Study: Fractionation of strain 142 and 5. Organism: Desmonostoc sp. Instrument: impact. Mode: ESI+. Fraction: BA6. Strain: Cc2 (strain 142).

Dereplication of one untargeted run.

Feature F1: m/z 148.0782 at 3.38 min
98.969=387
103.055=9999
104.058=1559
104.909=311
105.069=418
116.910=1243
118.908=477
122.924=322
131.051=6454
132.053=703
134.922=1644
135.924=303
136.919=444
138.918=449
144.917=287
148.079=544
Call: Main product ions: 131.051 C9H7O+, 103.055 C8H7+. The ion is C9H10NO+. Likely class: Cinnamic acids and derivatives. Confidence 1.00.

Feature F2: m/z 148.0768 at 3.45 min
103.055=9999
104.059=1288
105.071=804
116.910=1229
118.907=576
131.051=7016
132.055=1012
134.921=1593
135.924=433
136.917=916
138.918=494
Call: Assigned ions: 131.051 C9H7O+, 105.071 C8H9+, 103.055 C8H7+. The ion is C9H10NO+. Likely class: Cinnamic acids and derivatives. Confidence 1.00.

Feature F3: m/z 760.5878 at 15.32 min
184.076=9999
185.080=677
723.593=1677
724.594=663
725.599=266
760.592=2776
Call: Lipid: PC 34:1 (C42H82NO8P, [M+H]+). Only the total of carbons and double bonds is known.
